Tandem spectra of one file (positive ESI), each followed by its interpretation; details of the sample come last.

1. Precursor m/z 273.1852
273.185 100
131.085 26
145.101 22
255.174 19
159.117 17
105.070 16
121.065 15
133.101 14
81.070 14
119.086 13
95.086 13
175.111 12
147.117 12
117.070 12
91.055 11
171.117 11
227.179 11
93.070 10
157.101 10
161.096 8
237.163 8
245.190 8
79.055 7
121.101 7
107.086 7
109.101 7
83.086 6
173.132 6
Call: Composition C18H25O2+; not identified further. Estimated probability 1.00. Elutes at 267 s.
Assigned peaks: 273.185: C18H25O2+ precursor; 255.174: C18H23O+ (H2O lost); 245.190: C17H25O+ (CO lost); 237.163: C18H21+ (2 H2O lost); 227.179: C17H23+ (CH2O2 lost); 175.111: C12H15O+ (C6H10O lost); 173.132: C13H17+; 171.117: C13H15+; 161.096: C11H13O+; 159.117: C12H15+; 157.101: C12H13+; 147.117: C11H15+; 145.101: C11H13+; 133.101: C10H13+; 131.085: C10H11+; 121.065: C8H9O+; 119.086: C9H11+; 117.070: C9H9+; 109.101: C8H13+; 107.086: C8H11+; 105.070: C8H9+; 95.086: C7H11+; 93.070: C7H9+; 91.055: C7H7+; 83.086: C6H11+; 81.070: C6H9+; 79.055: C6H7+

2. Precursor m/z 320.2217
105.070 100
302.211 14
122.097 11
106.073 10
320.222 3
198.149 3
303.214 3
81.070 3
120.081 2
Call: C19H30NO3+; most likely C19H29NO3 as [M+H]+. No structure assigned. Estimated probability 0.90. Elutes at 266 s.
Assigned peaks: 320.222: C19H30NO3+ precursor; 302.211: C19H28NO2+ (H2O lost); 122.097: C8H12N+; 105.070: C8H9+
Ranked candidates for C19H29NO3 [M+H]+: O=C(O)CCCCCCCCCC(=O)NCCc1ccccc1 (in silico): 0.18; not listed: 0.82

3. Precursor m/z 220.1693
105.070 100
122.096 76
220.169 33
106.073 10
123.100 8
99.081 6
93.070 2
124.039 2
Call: Composition C14H22NO+; not identified further. Likely class: Fatty Acyls. Estimated probability 1.00. Elutes at 266 s.
Assigned peaks: 220.169: C14H22NO+ precursor; 122.096: C8H12N+ (C6H10O lost); 105.070: C8H9+; 99.081: C6H11O+

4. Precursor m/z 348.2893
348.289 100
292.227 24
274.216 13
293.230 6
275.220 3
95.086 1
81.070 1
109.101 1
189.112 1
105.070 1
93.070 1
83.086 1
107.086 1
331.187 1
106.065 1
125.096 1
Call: Composition C22H38NO2+; not identified further. Estimated probability 1.00. Elutes at 267 s.
Assigned peaks: 348.289: C22H38NO2+ precursor; 292.227: C18H30NO2+ (C4H8 lost); 274.216: C18H28NO+ (C4H10O lost); 95.086: C7H11+

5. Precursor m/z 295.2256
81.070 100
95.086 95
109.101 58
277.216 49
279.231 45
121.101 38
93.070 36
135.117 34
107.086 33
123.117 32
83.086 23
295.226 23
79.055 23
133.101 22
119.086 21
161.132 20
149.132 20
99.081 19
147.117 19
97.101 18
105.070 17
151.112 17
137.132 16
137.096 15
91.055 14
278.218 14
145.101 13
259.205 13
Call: Composition C18H31O3+; not identified further. Estimated probability 1.00. Elutes at 266 s.
Assigned peaks: 295.226: C18H31O3+ precursor; 277.216: C18H29O2+ (H2O lost); 259.205: C18H27O+ (2 H2O lost); 161.132: C12H17+; 151.112: C10H15O+; 149.132: C11H17+; 147.117: C11H15+; 145.101: C11H13+; 137.132: C10H17+; 137.096: C9H13O+; 135.117: C10H15+; 133.101: C10H13+; 123.117: C9H15+; 119.086: C9H11+; 109.101: C8H13+; 107.086: C8H11+; 105.070: C8H9+; 99.081: C6H11O+; 97.101: C7H13+; 95.086: C7H11+; 93.070: C7H9+; 91.055: C7H7+; 83.086: C6H11+; 81.070: C6H9+; 79.055: C6H7+

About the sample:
Source: Homo sapiens
MS platform: Q Exactive
Preparation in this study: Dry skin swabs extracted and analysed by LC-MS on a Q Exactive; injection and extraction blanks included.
Sample metadata: time: 18 days since placement; clinical group: post rupture; material: skin swab, left hip (dry swab)
Dataset: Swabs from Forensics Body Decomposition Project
Keywords: Corpse, Swab, Decomposition
